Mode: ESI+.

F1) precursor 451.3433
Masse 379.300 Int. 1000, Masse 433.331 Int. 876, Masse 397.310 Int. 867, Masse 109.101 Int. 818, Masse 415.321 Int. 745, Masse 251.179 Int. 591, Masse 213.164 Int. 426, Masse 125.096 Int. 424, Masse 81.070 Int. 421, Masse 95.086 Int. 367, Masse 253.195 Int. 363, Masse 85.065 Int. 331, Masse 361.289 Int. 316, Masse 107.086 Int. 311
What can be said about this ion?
C27H47O5+; most likely C27H46O5 as [M+H]+. No structure assigned. Class: Steroids and steroid derivatives. Retention 277 s.
Annotated peaks: 433.331 C27H45O4+ (loss of H2O); 415.321 C27H43O3+ (loss of 2 H2O); 397.310 C27H41O2+ (loss of 3 H2O); 379.300 C27H39O+ (loss of H8O4); 361.289 C27H37+ (loss of H10O5); 213.164 C16H21+; 125.096 C8H13O+; 109.101 C8H13+; 107.086 C8H11+; 95.086 C7H11+; 85.065 C5H9O+; 81.070 C6H9+

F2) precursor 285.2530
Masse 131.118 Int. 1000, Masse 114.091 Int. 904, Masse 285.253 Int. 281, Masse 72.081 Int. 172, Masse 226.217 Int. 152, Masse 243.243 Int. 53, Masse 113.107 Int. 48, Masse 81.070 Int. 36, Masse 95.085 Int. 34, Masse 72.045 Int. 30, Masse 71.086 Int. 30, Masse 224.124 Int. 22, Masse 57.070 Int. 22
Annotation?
C16H33N2O2+; most likely C16H32N2O2 as [M+H]+. No structure assigned. Retention 301 s.
Annotated peaks: 285.253 precursor; 243.243 C14H31N2O+ (loss of C2H2O); 226.217 C14H28NO+ (loss of C2H5NO); 131.118 C6H15N2O+; 114.091 C6H12NO+; 113.107 C6H13N2+; 72.081 C4H10N+
Chance of each structure for C16H32N2O2 [M+H]+: CCCCCCCCCC(=O)NCCCCNC(C)=O (in silico) (0.21); none of these (0.79)

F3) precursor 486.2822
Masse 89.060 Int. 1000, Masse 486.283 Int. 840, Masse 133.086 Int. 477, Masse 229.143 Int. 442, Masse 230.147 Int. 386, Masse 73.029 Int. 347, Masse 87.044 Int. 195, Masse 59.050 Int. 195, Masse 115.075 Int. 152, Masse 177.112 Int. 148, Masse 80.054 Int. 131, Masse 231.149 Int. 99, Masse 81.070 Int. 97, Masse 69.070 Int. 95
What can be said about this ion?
Ion formula C26H41NNaO6+; adduct and structure open. Another ion of the same compound would help confirm this. Retention 253 s.
Annotated peaks: 486.283 precursor; 229.143 C12H21O4+; 115.075 C6H11O2+; 87.044 C4H7O2+; 81.070 C6H9+; 73.029 C3H5O2+; 69.070 C5H9+; 59.050 C3H7O+

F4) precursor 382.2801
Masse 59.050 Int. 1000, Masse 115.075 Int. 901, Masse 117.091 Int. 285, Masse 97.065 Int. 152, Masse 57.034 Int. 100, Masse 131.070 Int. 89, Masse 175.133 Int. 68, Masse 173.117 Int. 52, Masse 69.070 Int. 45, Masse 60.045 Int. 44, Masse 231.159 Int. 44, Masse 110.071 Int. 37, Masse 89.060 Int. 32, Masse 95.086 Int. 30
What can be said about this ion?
C18H40NO7+; most likely C18H36O7 as [M+NH4]+. No structure assigned. Class: Organooxygen compounds. Retention 233 s.
Annotated peaks: 175.133 C9H19O3+; 173.117 C9H17O3+; 131.070 C6H11O3+; 117.091 C6H13O2+; 115.075 C6H11O2+; 97.065 C6H9O+; 69.070 C5H9+; 59.050 C3H7O+; 57.034 C3H5O+

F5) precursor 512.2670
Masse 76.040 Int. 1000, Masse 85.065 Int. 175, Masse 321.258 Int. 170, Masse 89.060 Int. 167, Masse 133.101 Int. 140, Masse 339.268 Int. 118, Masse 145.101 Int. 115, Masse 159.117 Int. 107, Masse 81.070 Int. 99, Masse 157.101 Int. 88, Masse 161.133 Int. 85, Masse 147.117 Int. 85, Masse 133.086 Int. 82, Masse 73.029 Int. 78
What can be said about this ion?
Ion formula C26H42NO7S+; adduct and structure open. Class: Steroids and steroid derivatives. Retention 272 s.
Annotated peaks: 339.268 C24H35O+; 321.258 C24H33+; 161.133 C12H17+; 159.117 C12H15+; 157.101 C12H13+; 147.117 C11H15+; 145.101 C11H13+; 85.065 C5H9O+; 81.070 C6H9+; 76.040 C2H6NO2+; 73.029 C3H5O2+
Chance of each structure: CC(CCC(=O)NCC(=O)O)C1CCC2C3CC=C4CC(OS(=O)(=O)O)CCC4(C)C3CCC12C as [M+H]+ (0.12); CC(CCC(=O)NCC(=O)O)C1CCC2C3C(O)CC4CC(OS(=O)(=O)O)CCC4(C)C3CCC12C as [M+H-H2O]+ (0.04); none of these (0.84)

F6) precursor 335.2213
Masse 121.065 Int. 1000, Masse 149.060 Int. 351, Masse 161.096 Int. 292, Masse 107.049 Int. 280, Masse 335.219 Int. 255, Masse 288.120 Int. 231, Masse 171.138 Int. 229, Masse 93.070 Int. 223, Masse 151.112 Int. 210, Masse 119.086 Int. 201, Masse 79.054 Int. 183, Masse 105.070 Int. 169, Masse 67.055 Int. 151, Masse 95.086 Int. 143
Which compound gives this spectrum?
Ion formula C20H31O4+; adduct and structure open. Retention 307 s.
Annotated peaks: 335.219 precursor; 171.138 C10H19O2+; 161.096 C11H13O+; 151.112 C10H15O+; 149.060 C9H9O2+; 121.065 C8H9O+; 119.086 C9H11+; 107.049 C7H7O+; 105.070 C8H9+; 95.086 C7H11+; 93.070 C7H9+; 79.054 C6H7+; 67.055 C5H7+

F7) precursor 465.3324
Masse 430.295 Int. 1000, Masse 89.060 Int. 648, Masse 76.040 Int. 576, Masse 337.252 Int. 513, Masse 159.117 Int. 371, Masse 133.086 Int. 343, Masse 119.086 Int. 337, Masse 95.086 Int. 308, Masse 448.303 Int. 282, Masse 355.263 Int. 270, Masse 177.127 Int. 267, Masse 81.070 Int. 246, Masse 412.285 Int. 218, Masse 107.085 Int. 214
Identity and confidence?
C26H45N2O5+; most likely C26H41NO5 as [M+NH4]+. No structure assigned. Class: Steroids and steroid derivatives. Retention 286 s.
Annotated peaks: 430.295 C26H40NO4+ (loss of H2O + NH3); 412.285 C26H38NO3+ (loss of 2 H2O + NH3); 355.263 C24H35O2+; 337.252 C24H33O+; 177.127 C12H17O+; 159.117 C12H15+; 119.086 C9H11+; 107.085 C8H11+; 95.086 C7H11+; 81.070 C6H9+; 76.040 C2H6NO2+
Chance of each structure for C26H41NO5 [M+NH4]+: 7-oxo-glycolithocholate, CC(CCC(=O)NCC(=O)O)C1CCC2C3C(=O)CC4CC(O)CCC4(C)C3CCC12C (0.47); none of these (0.53)

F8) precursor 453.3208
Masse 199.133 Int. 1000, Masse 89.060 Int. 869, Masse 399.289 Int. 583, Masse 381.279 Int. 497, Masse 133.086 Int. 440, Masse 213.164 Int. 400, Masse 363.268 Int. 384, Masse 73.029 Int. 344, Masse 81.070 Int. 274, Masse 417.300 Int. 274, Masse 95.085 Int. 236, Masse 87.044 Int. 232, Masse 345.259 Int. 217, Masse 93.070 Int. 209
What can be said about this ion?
Ion formula C26H45O6+; adduct and structure open. Class: Steroids and steroid derivatives. Retention 247 s.
Annotated peaks: 417.300 C26H41O4+ (loss of 2 H2O); 399.289 C26H39O3+ (loss of 3 H2O); 381.279 C26H37O2+ (loss of H8O4); 363.268 C26H35O+ (loss of H10O5); 213.164 C16H21+; 199.133 C11H19O3+; 95.085 C7H11+; 93.070 C7H9+; 87.044 C4H7O2+; 81.070 C6H9+; 73.029 C3H5O2+

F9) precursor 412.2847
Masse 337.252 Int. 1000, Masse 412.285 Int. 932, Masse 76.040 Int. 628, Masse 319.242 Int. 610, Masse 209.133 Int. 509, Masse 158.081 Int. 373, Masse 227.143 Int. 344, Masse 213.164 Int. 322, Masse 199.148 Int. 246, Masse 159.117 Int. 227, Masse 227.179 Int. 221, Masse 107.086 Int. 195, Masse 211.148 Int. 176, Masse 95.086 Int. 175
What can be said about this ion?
Ion formula C26H38NO3+; adduct and structure open. Class: Steroids and steroid derivatives. Retention 271 s.
Annotated peaks: 412.285 precursor; 337.252 C24H33O+ (loss of C2H5NO2); 319.242 C24H31+ (loss of C2H7NO3); 227.179 C17H23+; 227.143 C16H19O+; 213.164 C16H21+; 211.148 C16H19+; 209.133 C16H17+; 199.148 C15H19+; 159.117 C12H15+; 158.081 C7H12NO3+; 107.086 C8H11+; 95.086 C7H11+; 76.040 C2H6NO2+

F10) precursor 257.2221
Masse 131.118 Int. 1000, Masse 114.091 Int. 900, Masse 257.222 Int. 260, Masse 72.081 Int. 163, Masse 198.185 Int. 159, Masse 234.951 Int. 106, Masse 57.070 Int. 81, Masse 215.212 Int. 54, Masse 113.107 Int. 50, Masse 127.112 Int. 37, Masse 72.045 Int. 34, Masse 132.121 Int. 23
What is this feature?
C14H29N2O2+; most likely C14H28N2O2 as [M+H]+. No structure assigned. Class: Carboxylic acids and derivatives. Retention 249 s.
Annotated peaks: 257.222 precursor; 215.212 C12H27N2O+ (loss of C2H2O); 198.185 C12H24NO+ (loss of C2H5NO); 131.118 C6H15N2O+; 114.091 C6H12NO+; 113.107 C6H13N2+; 72.081 C4H10N+; 57.070 C4H9+
Chance of each structure for C14H28N2O2 [M+H]+: CCCCCCCC(=O)NCCCCNC(C)=O (in silico) (0.22); none of these (0.78)

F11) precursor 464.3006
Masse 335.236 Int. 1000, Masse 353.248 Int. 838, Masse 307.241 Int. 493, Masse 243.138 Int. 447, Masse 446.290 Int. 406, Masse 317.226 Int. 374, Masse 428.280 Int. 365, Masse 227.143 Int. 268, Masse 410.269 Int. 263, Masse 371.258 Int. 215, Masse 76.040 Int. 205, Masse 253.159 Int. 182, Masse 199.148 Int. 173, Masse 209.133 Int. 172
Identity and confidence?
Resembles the [M+H]+ spectrum of a known compound (CC(CCC(=O)OCCN)C1CCC2C3C(O)CC4CC(O)CCC4(C)C3CC(=O)C12C, m/z 450.3214); the precursor differs by +O -H2. Likely C26H41NO6, observed as [M+H]+. Probably CH2 oxidized to a carbonyl; the site is not known. Treat the relationship as a lead only. Retention 251 s.
Annotated peaks: 446.290 C26H40NO5+ (loss of H2O); 428.280 C26H38NO4+ (loss of 2 H2O); 410.269 C26H36NO3+ (loss of 3 H2O); 371.258 C24H35O3+ (loss of C2H7NO3); 353.248 C24H33O2+; 335.236 C24H31O+; 317.226 C24H29+; 307.241 C23H31+; 253.159 C18H21O+; 243.138 C16H19O2+; 227.143 C16H19O+; 199.148 C15H19+; 76.040 C2H6NO2+

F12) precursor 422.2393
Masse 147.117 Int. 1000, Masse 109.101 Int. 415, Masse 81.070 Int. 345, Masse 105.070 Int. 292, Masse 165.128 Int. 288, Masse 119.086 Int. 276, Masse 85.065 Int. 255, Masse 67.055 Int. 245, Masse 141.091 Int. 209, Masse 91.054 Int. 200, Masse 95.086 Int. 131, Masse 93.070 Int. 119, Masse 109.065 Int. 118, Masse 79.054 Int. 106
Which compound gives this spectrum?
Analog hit: 12:4+3O fatty acyl hexoside | O=C(O)CC1CCC(=O)C1CC=CCCOC1OC(CO)C(O)C(O)C1O | [M+NH4]+ | delta +16.0313 | +CH4. Ion C19H36NO9+, neutral C19H32O9. Treat the relationship as a lead only. Retention 268 s.
Annotated peaks: 165.128 C11H17O+; 147.117 C11H15+; 141.091 C8H13O2+; 119.086 C9H11+; 109.101 C8H13+; 109.065 C7H9O+; 105.070 C8H9+; 95.086 C7H11+; 93.070 C7H9+; 91.054 C7H7+; 85.065 C5H9O+; 81.070 C6H9+; 79.054 C6H7+; 67.055 C5H7+

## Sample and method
Organism or sample type: Homo sapiens
Acquired on: Q Exactive
Study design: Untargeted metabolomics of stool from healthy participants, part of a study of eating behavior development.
This injection: method: C18 RP-UHPLC, Q Exactive, positive mode; material: stool; clinical group: healthy; extract: ethanol-water (9:1)
Study: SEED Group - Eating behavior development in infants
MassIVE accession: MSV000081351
